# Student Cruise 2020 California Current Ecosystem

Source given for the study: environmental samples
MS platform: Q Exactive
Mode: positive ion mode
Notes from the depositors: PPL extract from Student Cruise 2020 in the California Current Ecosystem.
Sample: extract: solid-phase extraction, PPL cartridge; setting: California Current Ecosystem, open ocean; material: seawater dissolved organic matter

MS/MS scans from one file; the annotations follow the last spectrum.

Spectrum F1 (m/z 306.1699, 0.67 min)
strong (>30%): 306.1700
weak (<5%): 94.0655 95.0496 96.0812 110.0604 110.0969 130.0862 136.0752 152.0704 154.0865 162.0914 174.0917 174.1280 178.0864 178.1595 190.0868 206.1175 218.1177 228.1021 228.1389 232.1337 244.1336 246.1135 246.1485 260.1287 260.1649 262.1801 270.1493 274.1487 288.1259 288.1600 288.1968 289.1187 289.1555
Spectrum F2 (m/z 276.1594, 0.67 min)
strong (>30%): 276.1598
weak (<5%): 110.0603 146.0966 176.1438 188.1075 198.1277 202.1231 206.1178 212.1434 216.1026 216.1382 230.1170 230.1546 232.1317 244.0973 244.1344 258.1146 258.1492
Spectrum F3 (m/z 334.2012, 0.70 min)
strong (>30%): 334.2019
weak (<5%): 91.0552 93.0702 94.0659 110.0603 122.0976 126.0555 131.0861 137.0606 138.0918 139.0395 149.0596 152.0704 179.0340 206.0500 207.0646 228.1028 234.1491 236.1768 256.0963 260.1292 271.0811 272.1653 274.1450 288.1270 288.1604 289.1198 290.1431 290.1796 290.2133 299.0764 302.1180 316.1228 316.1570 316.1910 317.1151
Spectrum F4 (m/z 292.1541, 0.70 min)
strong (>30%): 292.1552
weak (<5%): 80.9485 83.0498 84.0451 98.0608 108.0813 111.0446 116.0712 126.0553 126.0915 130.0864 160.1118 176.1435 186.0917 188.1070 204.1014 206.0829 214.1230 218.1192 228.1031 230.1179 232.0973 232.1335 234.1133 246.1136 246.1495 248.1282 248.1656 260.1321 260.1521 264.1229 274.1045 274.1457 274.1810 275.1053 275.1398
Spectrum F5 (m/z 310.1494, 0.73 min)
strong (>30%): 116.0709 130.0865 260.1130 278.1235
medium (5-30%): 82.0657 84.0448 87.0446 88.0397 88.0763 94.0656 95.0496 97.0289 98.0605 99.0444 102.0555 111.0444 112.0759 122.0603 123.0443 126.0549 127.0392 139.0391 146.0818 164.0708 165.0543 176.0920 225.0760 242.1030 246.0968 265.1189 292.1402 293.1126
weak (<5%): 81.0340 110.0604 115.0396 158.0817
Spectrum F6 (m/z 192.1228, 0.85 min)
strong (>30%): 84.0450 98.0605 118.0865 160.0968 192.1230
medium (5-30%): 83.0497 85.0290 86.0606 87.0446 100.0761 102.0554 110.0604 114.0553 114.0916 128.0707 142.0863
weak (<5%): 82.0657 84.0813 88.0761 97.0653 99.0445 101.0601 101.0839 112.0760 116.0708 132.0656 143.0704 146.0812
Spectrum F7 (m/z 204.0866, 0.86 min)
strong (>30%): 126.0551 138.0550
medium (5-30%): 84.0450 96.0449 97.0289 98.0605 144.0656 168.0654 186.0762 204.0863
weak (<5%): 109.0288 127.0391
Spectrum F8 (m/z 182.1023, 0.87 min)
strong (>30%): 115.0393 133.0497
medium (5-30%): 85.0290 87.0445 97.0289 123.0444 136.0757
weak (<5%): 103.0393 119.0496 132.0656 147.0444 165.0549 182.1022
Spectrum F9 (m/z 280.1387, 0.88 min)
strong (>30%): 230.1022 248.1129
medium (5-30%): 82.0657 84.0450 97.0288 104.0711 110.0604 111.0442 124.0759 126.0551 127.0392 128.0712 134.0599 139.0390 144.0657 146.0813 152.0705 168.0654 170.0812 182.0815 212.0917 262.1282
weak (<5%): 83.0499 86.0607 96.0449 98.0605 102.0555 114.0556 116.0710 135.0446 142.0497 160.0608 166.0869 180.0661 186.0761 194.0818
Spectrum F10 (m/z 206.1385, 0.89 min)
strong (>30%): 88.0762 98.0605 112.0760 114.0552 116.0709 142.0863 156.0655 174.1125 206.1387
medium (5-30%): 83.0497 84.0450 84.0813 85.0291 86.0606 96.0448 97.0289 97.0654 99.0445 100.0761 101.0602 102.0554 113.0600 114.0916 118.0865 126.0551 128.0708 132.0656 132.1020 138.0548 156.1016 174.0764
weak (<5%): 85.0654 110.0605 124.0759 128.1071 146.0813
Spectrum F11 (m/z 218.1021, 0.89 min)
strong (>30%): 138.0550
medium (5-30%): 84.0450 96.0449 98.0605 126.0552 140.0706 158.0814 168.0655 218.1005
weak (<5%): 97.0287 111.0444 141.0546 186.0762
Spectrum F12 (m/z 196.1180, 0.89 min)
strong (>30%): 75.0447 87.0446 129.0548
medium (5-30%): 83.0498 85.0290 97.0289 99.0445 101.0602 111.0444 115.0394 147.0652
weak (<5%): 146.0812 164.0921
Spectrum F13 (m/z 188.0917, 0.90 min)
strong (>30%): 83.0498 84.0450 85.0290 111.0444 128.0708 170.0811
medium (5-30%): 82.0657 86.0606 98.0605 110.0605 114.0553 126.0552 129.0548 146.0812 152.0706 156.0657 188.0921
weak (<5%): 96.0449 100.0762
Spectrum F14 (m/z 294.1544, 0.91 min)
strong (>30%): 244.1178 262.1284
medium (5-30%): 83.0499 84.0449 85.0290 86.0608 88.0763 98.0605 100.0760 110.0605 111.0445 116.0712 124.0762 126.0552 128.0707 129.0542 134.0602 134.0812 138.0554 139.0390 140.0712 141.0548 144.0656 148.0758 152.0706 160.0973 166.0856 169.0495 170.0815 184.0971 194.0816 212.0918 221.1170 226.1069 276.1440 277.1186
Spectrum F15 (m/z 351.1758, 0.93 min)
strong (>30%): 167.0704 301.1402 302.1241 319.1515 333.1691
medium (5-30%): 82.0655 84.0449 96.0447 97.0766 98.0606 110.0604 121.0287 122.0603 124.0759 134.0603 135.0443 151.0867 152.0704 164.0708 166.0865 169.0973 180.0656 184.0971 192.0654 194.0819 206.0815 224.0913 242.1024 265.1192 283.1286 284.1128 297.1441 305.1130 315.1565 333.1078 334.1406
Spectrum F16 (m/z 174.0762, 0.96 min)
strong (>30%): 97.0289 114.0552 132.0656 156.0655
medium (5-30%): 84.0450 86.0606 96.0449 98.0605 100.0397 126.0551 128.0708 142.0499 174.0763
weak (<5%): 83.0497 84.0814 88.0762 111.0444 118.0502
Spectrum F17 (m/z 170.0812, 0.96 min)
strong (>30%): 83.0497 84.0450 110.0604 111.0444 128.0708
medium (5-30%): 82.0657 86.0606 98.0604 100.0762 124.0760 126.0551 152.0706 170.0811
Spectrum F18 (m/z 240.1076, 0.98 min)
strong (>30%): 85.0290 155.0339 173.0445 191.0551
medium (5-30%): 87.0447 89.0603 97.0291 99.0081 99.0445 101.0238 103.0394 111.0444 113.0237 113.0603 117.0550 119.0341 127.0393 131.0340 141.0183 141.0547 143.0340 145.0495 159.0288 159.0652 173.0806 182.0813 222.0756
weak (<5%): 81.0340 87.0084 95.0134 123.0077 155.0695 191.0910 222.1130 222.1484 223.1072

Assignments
F1 (306.1699): Composition C17H24NO4+; not identified further. Confidence 0.99.
Assigned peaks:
- 94.0655 C6H8N+
- 95.0496 C6H7O+
- 96.0812 C6H10N+
- 110.0604 C6H8NO+ (loss of C11H16O3)
- 110.0969 C7H12N+ (loss of C10H12O4)
- 130.0862 C6H12NO2+ (loss of C11H12O2)
- 136.0752 C8H10NO+ (loss of C9H14O3)
- 152.0704 C8H10NO2+ (loss of C9H14O2)
- 154.0865 C8H12NO2+ (loss of C9H12O2)
- 162.0914 C10H12NO+ (loss of C7H12O3)
- 174.0917 C11H12NO+ (loss of C6H12O3)
- 174.1280 C12H16N+ (loss of C5H8O4)
- 178.0864 C10H12NO2+ (loss of C7H12O2)
- 178.1595 C12H20N+ (loss of C5H4O4)
- 190.0868 C11H12NO2+ (loss of C6H12O2)
- 206.1175 C12H16NO2+ (loss of C5H8O2)
- 218.1177 C13H16NO2+ (loss of C4H8O2)
- 228.1021 C14H14NO2+ (loss of C3H10O2)
- 228.1389 C15H18NO+ (loss of C2H6O3)
- 232.1337 C14H18NO2+ (loss of C3H6O2)
- 244.1336 C15H18NO2+ (loss of C2H6O2)
- 246.1135 C14H16NO3+ (loss of C3H8O)
- 260.1287 C15H18NO3+ (loss of C2H6O)
- 260.1649 C16H22NO2+ (loss of CH2O2)
- 262.1801 C16H24NO2+ (loss of CO2)
- 270.1493 C17H20NO2+ (loss of 2 H2O)
- 288.1600 C17H22NO3+ (loss of H2O)
- 306.1700 C17H24NO4+ precursor
F2 (276.1594): Composition C16H22NO3+; not identified further.
Chance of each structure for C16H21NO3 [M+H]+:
- O=C1CC2=C(CCCN3CCC4=CCC(O)CC423)CO1 (6%)
- Annotine, CC12CC34C5CCCN3CC=CC4(O)C1CC5OC2=O (6%)
- Annotinine, CC1CC23C4CCCN2CC2OC2C13C1CC4OC1=O (6%)
- none of these (82%)
Assigned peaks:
- 110.0603 C6H8NO+ (loss of C10H14O2)
- 146.0966 C10H12N+ (loss of C6H10O3)
- 176.1438 C12H18N+ (loss of C4H4O3)
- 188.1075 C12H14NO+ (loss of C4H8O2)
- 198.1277 C14H16N+ (loss of C2H6O3)
- 202.1231 C13H16NO+ (loss of C3H6O2)
- 206.1178 C12H16NO2+ (loss of C4H6O)
- 212.1434 C15H18N+ (loss of CH2O2 + H2O)
- 216.1026 C13H14NO2+ (loss of C3H8O)
- 216.1382 C14H18NO+ (loss of C2H4O2)
- 230.1546 C15H20NO+ (loss of CH2O2)
- 244.1344 C15H18NO2+ (loss of CH4O)
- 258.1492 C16H20NO2+ (loss of H2O)
- 276.1598 C16H22NO3+ precursor
F3 (334.2012): Composition C19H28NO4+; not identified further. Confidence 0.97.
Assigned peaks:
- 91.0552 C7H7+
- 93.0702 C7H9+
- 94.0659 C6H8N+
- 110.0603 C6H8NO+
- 122.0976 C8H12N+
- 126.0555 C6H8NO2+
- 131.0861 C10H11+
- 137.0606 C8H9O2+ (loss of C11H19NO2)
- 138.0918 C8H12NO+ (loss of C11H16O3)
- 139.0395 C7H7O3+ (loss of C12H21NO)
- 149.0596 C9H9O2+ (loss of C10H19NO2)
- 152.0704 C8H10NO2+ (loss of C11H18O2)
- 179.0340 C9H7O4+ (loss of C10H21N)
- 234.1491 C14H20NO2+ (loss of C5H8O2)
- 236.1768 C15H24O2+•
- 260.1292 C15H18NO3+ (loss of C4H10O)
- 272.1653 C17H22NO2+ (loss of C2H6O2)
- 274.1450 C16H20NO3+ (loss of C3H8O)
- 288.1604 C17H22NO3+ (loss of C2H6O)
- 316.1910 C19H26NO3+ (loss of H2O)
- 334.2019 C19H28NO4+ precursor
F4 (292.1541): Composition C16H22NO4+; not identified further.
Assigned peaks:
- 83.0498 C5H7O+
- 84.0451 C4H6NO+
- 98.0608 C5H8NO+ (loss of C11H14O3)
- 108.0813 C7H10N+ (loss of C9H12O4)
- 111.0446 C6H7O2+ (loss of C10H15NO2)
- 116.0712 C5H10NO2+ (loss of C11H12O2)
- 126.0553 C6H8NO2+ (loss of C10H14O2)
- 126.0915 C7H12NO+ (loss of C9H10O3)
- 130.0864 C6H12NO2+ (loss of C10H10O2)
- 160.1118 C11H14N+ (loss of C5H8O4)
- 176.1435 C12H18N+ (loss of C4H4O4)
- 186.0917 C12H12NO+ (loss of C4H10O3)
- 188.1070 C12H14NO+ (loss of C4H8O3)
- 214.1230 C14H16NO+ (loss of C2H6O3)
- 218.1192 C13H16NO2+ (loss of C3H6O2)
- 228.1031 C14H14NO2+ (loss of C2H8O2)
- 230.1179 C14H16NO2+ (loss of C2H6O2)
- 232.0973 C13H14NO3+ (loss of C3H8O)
- 232.1335 C14H18NO2+ (loss of C2H4O2)
- 234.1133 C13H16NO3+ (loss of C3H6O)
- 246.1136 C14H16NO3+ (loss of C2H6O)
- 246.1495 C15H20NO2+ (loss of CH2O2)
- 248.1282 C14H18NO3+ (loss of C2H4O)
- 248.1656 C15H22NO2+ (loss of CO2)
- 264.1229 C14H18NO4+ (loss of C2H4)
- 292.1552 C16H22NO4+ precursor
F5 (310.1494): Composition C12H24NO8+; not identified further. Confidence 0.99.
Assigned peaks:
- 81.0340 C5H5O+
- 82.0657 C5H8N+
- 84.0448 C4H6NO+
- 87.0446 C4H7O2+
- 88.0397 C3H6NO2+
- 88.0763 C4H10NO+
- 94.0656 C6H8N+
- 95.0496 C6H7O+
- 97.0289 C5H5O2+
- 98.0605 C5H8NO+
- 99.0444 C5H7O2+
- 102.0555 C4H8NO2+
- 110.0604 C6H8NO+
- 111.0444 C6H7O2+ (loss of C6H17NO6)
- 112.0759 C6H10NO+ (loss of C6H14O7)
- 115.0396 C5H7O3+ (loss of C7H17NO5)
- 116.0709 C5H10NO2+ (loss of C7H14O6)
- 122.0603 C7H8NO+ (loss of C5H16O7)
- 123.0443 C7H7O2+ (loss of C5H17NO6)
- 126.0549 C6H8NO2+ (loss of C6H16O6)
- 127.0392 C6H7O3+ (loss of C6H17NO5)
- 130.0865 C6H12NO2+ (loss of C6H12O6)
- 139.0391 C7H7O3+ (loss of C5H17NO5)
- 146.0818 C6H12NO3+ (loss of C6H12O5)
- 158.0817 C7H12NO3+ (loss of C5H12O5)
- 164.0708 C9H10NO2+ (loss of C3H14O6)
- 165.0543 C9H9O3+ (loss of C3H15NO5)
- 176.0920 C7H14NO4+ (loss of C5H10O4)
- 225.0760 C11H13O5+ (loss of CH11NO3)
- 242.1030 C11H16NO5+ (loss of CH8O3)
- 260.1130 C11H18NO6+ (loss of CH6O2)
- 278.1235 C11H20NO7+ (loss of CH4O)
- 292.1402 C12H22NO7+ (loss of H2O)
F6 (192.1228): Composition C8H18NO4+; not identified further. Confidence 1.00.
Assigned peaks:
- 82.0657 C5H8N+ (loss of C3H10O4)
- 83.0497 C5H7O+ (loss of C3H11NO3)
- 84.0450 C4H6NO+ (loss of C4H12O3)
- 84.0813 C5H10N+ (loss of C3H8O4)
- 85.0290 C4H5O2+ (loss of C4H13NO2)
- 86.0606 C4H8NO+ (loss of C4H10O3)
- 87.0446 C4H7O2+ (loss of C4H11NO2)
- 97.0653 C6H9O+ (loss of C2H9NO3)
- 98.0605 C5H8NO+ (loss of C3H10O3)
- 99.0445 C5H7O2+ (loss of C3H11NO2)
- 100.0761 C5H10NO+ (loss of C3H8O3)
- 102.0554 C4H8NO2+ (loss of C4H10O2)
- 110.0604 C6H8NO+ (loss of C2H10O3)
- 112.0760 C6H10NO+ (loss of C2H8O3)
- 114.0553 C5H8NO2+ (loss of C3H10O2)
- 114.0916 C6H12NO+ (loss of C2H6O3)
- 116.0708 C5H10NO2+ (loss of C3H8O2)
- 118.0865 C5H12NO2+ (loss of C3H6O2)
- 128.0707 C6H10NO2+ (loss of C2H8O2)
- 142.0863 C7H12NO2+ (loss of CH6O2)
- 160.0968 C7H14NO3+ (loss of CH4O)
- 192.1230 C8H18NO4+ precursor
F7 (204.0866): Composition C8H14NO5+; not identified further. May be an in-source fragment.
Assigned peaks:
- 84.0450 C4H6NO+ (loss of C4H8O4)
- 96.0449 C5H6NO+ (loss of C3H8O4)
- 97.0289 C5H5O2+ (loss of C3H9NO3)
- 98.0605 C5H8NO+ (loss of C3H6O4)
- 109.0288 C6H5O2+ (loss of C2H9NO3)
- 126.0551 C6H8NO2+ (loss of C2H6O3)
- 138.0550 C7H8NO2+ (loss of CH6O3)
- 144.0656 C6H10NO3+ (loss of C2H4O2)
- 168.0654 C8H10NO3+ (loss of 2 H2O)
- 186.0762 C8H12NO4+ (loss of H2O)
- 204.0863 C8H14NO5+ precursor
F8 (182.1023): Ion C6H16NO5+, likely [M+NH4]+ of C6H12O5; structure open. Likely class: Organooxygen compounds. Confidence 0.97.
Chance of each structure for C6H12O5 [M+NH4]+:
- Methyl alpha-arabinofuranoside, COC1OC(CO)C(O)C1O (23%)
- COC1OCC(O)C(O)C1O (21%)
- 2-(hydroxymethyl)-2-methoxyoxolane-3,4-diol, COC1(CO)OCC(O)C1O (3%)
- 4-(hydroxymethyl)-2-methoxyoxolane-3,4-diol, COC1OCC(O)(CO)C1O (in silico) (3%)
- none of these (50%)
Assigned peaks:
- 85.0290 C4H5O2+ (loss of C2H11NO3)
- 87.0445 C4H7O2+ (loss of C2H9NO3)
- 97.0289 C5H5O2+ (loss of CH11NO3)
- 103.0393 C4H7O3+ (loss of C2H9NO2)
- 115.0393 C5H7O3+ (loss of CH9NO2)
- 133.0497 C5H9O4+ (loss of CH7NO)
- 182.1022 C6H16NO5+ precursor
F9 (280.1387): Ion C11H22NO7+, likely [M+H]+ of C11H21NO7; structure open. Confidence 0.98.
Assigned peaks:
- 82.0657 C5H8N+ (loss of C6H14O7)
- 84.0450 C4H6NO+ (loss of C7H16O6)
- 96.0449 C5H6NO+ (loss of C6H16O6)
- 97.0288 C5H5O2+ (loss of C6H17NO5)
- 98.0605 C5H8NO+ (loss of C6H14O6)
- 104.0711 C4H10NO2+ (loss of C7H12O5)
- 110.0604 C6H8NO+ (loss of C5H14O6)
- 111.0442 C6H7O2+ (loss of C5H15NO5)
- 114.0556 C5H8NO2+ (loss of C6H14O5)
- 124.0759 C7H10NO+ (loss of C4H12O6)
- 126.0551 C6H8NO2+ (loss of C5H14O5)
- 127.0392 C6H7O3+ (loss of C5H15NO4)
- 128.0712 C6H10NO2+ (loss of C5H12O5)
- 134.0599 C8H8NO+ (loss of C3H14O6)
- 139.0390 C7H7O3+ (loss of C4H15NO4)
- 142.0497 C6H8NO3+ (loss of C5H14O4)
- 144.0657 C6H10NO3+ (loss of C5H12O4)
- 146.0813 C6H12NO3+ (loss of C5H10O4)
- 152.0705 C8H10NO2+ (loss of C3H12O5)
- 168.0654 C8H10NO3+ (loss of C3H12O4)
- 170.0812 C8H12NO3+ (loss of C3H10O4)
- 182.0815 C9H12NO3+ (loss of C2H10O4)
- 212.0917 C10H14NO4+ (loss of CH8O3)
- 230.1022 C10H16NO5+ (loss of CH6O2)
- 248.1129 C10H18NO6+ (loss of CH4O)
F10 (206.1385): Composition C9H20NO4+; not identified further. Confidence 0.94.
Assigned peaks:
- 83.0497 C5H7O+ (loss of C4H13NO3)
- 84.0450 C4H6NO+ (loss of C5H14O3)
- 84.0813 C5H10N+ (loss of C4H10O4)
- 85.0291 C4H5O2+ (loss of C5H15NO2)
- 86.0606 C4H8NO+ (loss of C5H12O3)
- 88.0762 C4H10NO+ (loss of C5H10O3)
- 96.0448 C5H6NO+ (loss of C4H14O3)
- 97.0289 C5H5O2+ (loss of C4H15NO2)
- 97.0654 C6H9O+ (loss of C3H11NO3)
- 98.0605 C5H8NO+ (loss of C4H12O3)
- 99.0445 C5H7O2+ (loss of C4H13NO2)
- 100.0761 C5H10NO+ (loss of C4H10O3)
- 101.0602 C5H9O2+ (loss of C4H11NO2)
- 102.0554 C4H8NO2+ (loss of C5H12O2)
- 110.0605 C6H8NO+ (loss of C3H12O3)
- 112.0760 C6H10NO+ (loss of C3H10O3)
- 113.0600 C6H9O2+ (loss of C3H11NO2)
- 114.0916 C6H12NO+ (loss of C3H8O3)
- 116.0709 C5H10NO2+ (loss of C4H10O2)
- 118.0865 C5H12NO2+ (loss of C4H8O2)
- 124.0759 C7H10NO+ (loss of C2H10O3)
- 126.0551 C6H8NO2+ (loss of C3H12O2)
- 128.0708 C6H10NO2+ (loss of C3H10O2)
- 128.1071 C7H14NO+ (loss of C2H6O3)
- 132.0656 C5H10NO3+ (loss of C4H10O)
- 132.1020 C6H14NO2+ (loss of C3H6O2)
- 142.0863 C7H12NO2+ (loss of C2H8O2)
- 156.1016 C8H14NO2+ (loss of CH6O2)
- 174.1125 C8H16NO3+ (loss of CH4O)
- 206.1387 C9H20NO4+ precursor
F11 (218.1021): Composition C9H16NO5+; not identified further. May be an in-source fragment. Confidence 1.00.
Assigned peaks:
- 84.0450 C4H6NO+ (loss of C5H10O4)
- 96.0449 C5H6NO+ (loss of C4H10O4)
- 98.0605 C5H8NO+ (loss of C4H8O4)
- 126.0552 C6H8NO2+ (loss of C3H8O3)
- 138.0550 C7H8NO2+ (loss of C2H8O3)
- 140.0706 C7H10NO2+ (loss of C2H6O3)
- 158.0814 C7H12NO3+ (loss of C2H4O2)
- 168.0655 C8H10NO3+ (loss of CH6O2)
- 218.1005 C9H16NO5+ precursor
F12 (196.1180): Composition C7H18NO5+; not identified further. Confidence 1.00.
Assigned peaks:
- 75.0447 C3H7O2+ (loss of C4H11NO3)
- 83.0498 C5H7O+ (loss of C2H11NO4)
- 85.0290 C4H5O2+ (loss of C3H13NO3)
- 87.0446 C4H7O2+ (loss of C3H11NO3)
- 97.0289 C5H5O2+ (loss of C2H13NO3)
- 99.0445 C5H7O2+ (loss of C2H11NO3)
- 101.0602 C5H9O2+ (loss of C2H9NO3)
- 111.0444 C6H7O2+ (loss of CH11NO3)
- 115.0394 C5H7O3+ (loss of C2H11NO2)
- 129.0548 C6H9O3+ (loss of CH9NO2)
- 147.0652 C6H11O4+ (loss of CH7NO)
F13 (188.0917): Composition C8H14NO4+; not identified further.
Assigned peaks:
- 82.0657 C5H8N+ (loss of C3H6O4)
- 83.0498 C5H7O+ (loss of C3H7NO3)
- 84.0450 C4H6NO+ (loss of C4H8O3)
- 85.0290 C4H5O2+ (loss of C4H9NO2)
- 86.0606 C4H8NO+ (loss of C4H6O3)
- 96.0449 C5H6NO+ (loss of C3H8O3)
- 98.0605 C5H8NO+ (loss of C3H6O3)
- 100.0762 C5H10NO+ (loss of C3H4O3)
- 110.0605 C6H8NO+ (loss of C2H6O3)
- 111.0444 C6H7O2+ (loss of C2H7NO2)
- 114.0553 C5H8NO2+ (loss of C3H6O2)
- 126.0552 C6H8NO2+ (loss of C2H6O2)
- 128.0708 C6H10NO2+ (loss of C2H4O2)
- 129.0548 C6H9O3+ (loss of C2H5NO)
- 146.0812 C6H12NO3+ (loss of C2H2O)
- 152.0706 C8H10NO2+ (loss of 2 H2O)
- 156.0657 C7H10NO3+ (loss of CH4O)
- 170.0811 C8H12NO3+ (loss of H2O)
- 188.0921 C8H14NO4+ precursor
F14 (294.1544): Ion C12H24NO7+, likely [M+H]+ of C12H23NO7; structure open.
Assigned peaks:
- 83.0499 C5H7O+
- 84.0449 C4H6NO+
- 85.0290 C4H5O2+
- 86.0608 C4H8NO+
- 88.0763 C4H10NO+
- 98.0605 C5H8NO+ (loss of C7H16O6)
- 100.0760 C5H10NO+ (loss of C7H14O6)
- 110.0605 C6H8NO+ (loss of C6H16O6)
- 111.0445 C6H7O2+ (loss of C6H17NO5)
- 116.0712 C5H10NO2+ (loss of C7H14O5)
- 124.0762 C7H10NO+ (loss of C5H14O6)
- 126.0552 C6H8NO2+ (loss of C6H16O5)
- 128.0707 C6H10NO2+ (loss of C6H14O5)
- 129.0542 C6H9O3+ (loss of C6H15NO4)
- 134.0602 C8H8NO+ (loss of C4H16O6)
- 134.0812 C5H12NO3+ (loss of C7H12O4)
- 138.0554 C7H8NO2+ (loss of C5H16O5)
- 139.0390 C7H7O3+ (loss of C5H17NO4)
- 140.0712 C7H10NO2+ (loss of C5H14O5)
- 141.0548 C7H9O3+ (loss of C5H15NO4)
- 144.0656 C6H10NO3+ (loss of C6H14O4)
- 148.0758 C9H10NO+ (loss of C3H14O6)
- 152.0706 C8H10NO2+ (loss of C4H14O5)
- 160.0973 C7H14NO3+ (loss of C5H10O4)
- 184.0971 C9H14NO3+ (loss of C3H10O4)
- 194.0816 C10H12NO3+ (loss of C2H12O4)
- 212.0918 C10H14NO4+ (loss of C2H10O3)
- 244.1178 C11H18NO5+ (loss of CH6O2)
- 262.1284 C11H20NO6+ (loss of CH4O)
- 276.1440 C12H22NO6+ (loss of H2O)
F15 (351.1758): Ion C14H27N2O8+, likely [M+H]+ of C14H26N2O8; structure open. Confidence 0.96.
Assigned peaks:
- 82.0655 C5H8N+
- 84.0449 C4H6NO+
- 96.0447 C5H6NO+
- 97.0766 C5H9N2+
- 98.0606 C5H8NO+
- 110.0604 C6H8NO+
- 121.0287 C7H5O2+
- 122.0603 C7H8NO+
- 124.0759 C7H10NO+
- 134.0603 C8H8NO+
- 135.0443 C8H7O2+
- 151.0867 C8H11N2O+
- 152.0704 C8H10NO2+ (loss of C6H17NO6)
- 164.0708 C9H10NO2+ (loss of C5H17NO6)
- 166.0865 C9H12NO2+ (loss of C5H15NO6)
- 167.0704 C9H11O3+ (loss of C5H16N2O5)
- 169.0973 C8H13N2O2+ (loss of C6H14O6)
- 180.0656 C9H10NO3+ (loss of C5H17NO5)
- 184.0971 C9H14NO3+ (loss of C5H13NO5)
- 192.0654 C10H10NO3+ (loss of C4H17NO5)
- 206.0815 C11H12NO3+ (loss of C3H15NO5)
- 242.1024 C11H16NO5+ (loss of C3H11NO3)
- 265.1192 C13H17N2O4+ (loss of CH10O4)
- 284.1128 C13H18NO6+ (loss of CH9NO2)
- 301.1402 C13H21N2O6+ (loss of CH6O2)
- 302.1241 C13H20NO7+ (loss of CH7NO)
- 315.1565 C14H23N2O6+ (loss of 2 H2O)
- 319.1515 C13H23N2O7+ (loss of CH4O)
F16 (174.0762): Composition C7H12NO4+; not identified further.
Assigned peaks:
- 84.0450 C4H6NO+ (loss of C3H6O3)
- 86.0606 C4H8NO+ (loss of C3H4O3)
- 96.0449 C5H6NO+ (loss of C2H6O3)
- 97.0289 C5H5O2+ (loss of C2H7NO2)
- 98.0605 C5H8NO+ (loss of C2H4O3)
- 100.0397 C4H6NO2+ (loss of C3H6O2)
- 111.0444 C6H7O2+ (loss of CH5NO2)
- 114.0552 C5H8NO2+ (loss of C2H4O2)
- 126.0551 C6H8NO2+ (loss of CH4O2)
- 128.0708 C6H10NO2+ (loss of CH2O2)
- 132.0656 C5H10NO3+ (loss of C2H2O)
- 142.0499 C6H8NO3+ (loss of CH4O)
- 156.0655 C7H10NO3+ (loss of H2O)
- 174.0763 C7H12NO4+ precursor
F17 (170.0812): Composition C8H12NO3+; not identified further. May be an in-source fragment. Confidence 1.00.
Assigned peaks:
- 82.0657 C5H8N+ (loss of C3H4O3)
- 83.0497 C5H7O+ (loss of C3H5NO2)
- 84.0450 C4H6NO+ (loss of C4H6O2)
- 86.0606 C4H8NO+ (loss of C4H4O2)
- 98.0604 C5H8NO+ (loss of C3H4O2)
- 100.0762 C5H10NO+ (loss of C3H2O2)
- 110.0604 C6H8NO+ (loss of C2H4O2)
- 111.0444 C6H7O2+ (loss of C2H5NO)
- 124.0760 C7H10NO+ (loss of CH2O2)
- 126.0551 C6H8NO2+ (loss of C2H4O)
- 128.0708 C6H10NO2+ (loss of C2H2O)
- 152.0706 C8H10NO2+ (loss of H2O)
- 170.0811 C8H12NO3+ precursor
F18 (240.1076): Ion C8H18NO7+, likely [M+NH4]+ of C8H14O7; structure open. Confidence 0.99.
Assigned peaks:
- 81.0340 C5H5O+ (loss of C3H13NO6)
- 85.0290 C4H5O2+ (loss of C4H13NO5)
- 87.0084 C3H3O3+ (loss of C5H15NO4)
- 87.0447 C4H7O2+ (loss of C4H11NO5)
- 89.0603 C4H9O2+ (loss of C4H9NO5)
- 95.0134 C5H3O2+ (loss of C3H15NO5)
- 97.0291 C5H5O2+ (loss of C3H13NO5)
- 99.0081 C4H3O3+ (loss of C4H15NO4)
- 99.0445 C5H7O2+ (loss of C3H11NO5)
- 101.0238 C4H5O3+ (loss of C4H13NO4)
- 103.0394 C4H7O3+ (loss of C4H11NO4)
- 111.0444 C6H7O2+ (loss of C2H11NO5)
- 113.0237 C5H5O3+ (loss of C3H13NO4)
- 113.0603 C6H9O2+ (loss of C2H9NO5)
- 117.0550 C5H9O3+ (loss of C3H9NO4)
- 119.0341 C4H7O4+ (loss of C4H11NO3)
- 127.0393 C6H7O3+ (loss of C2H11NO4)
- 131.0340 C5H7O4+ (loss of C3H11NO3)
- 141.0183 C6H5O4+ (loss of C2H13NO3)
- 141.0547 C7H9O3+ (loss of CH9NO4)
- 143.0340 C6H7O4+ (loss of C2H11NO3)
- 145.0495 C6H9O4+ (loss of C2H9NO3)
- 155.0339 C7H7O4+ (loss of CH11NO3)
- 159.0288 C6H7O5+ (loss of C2H11NO2)
- 159.0652 C7H11O4+ (loss of CH7NO3)
- 173.0445 C7H9O5+ (loss of CH9NO2)
- 191.0551 C7H11O6+ (loss of CH7NO)
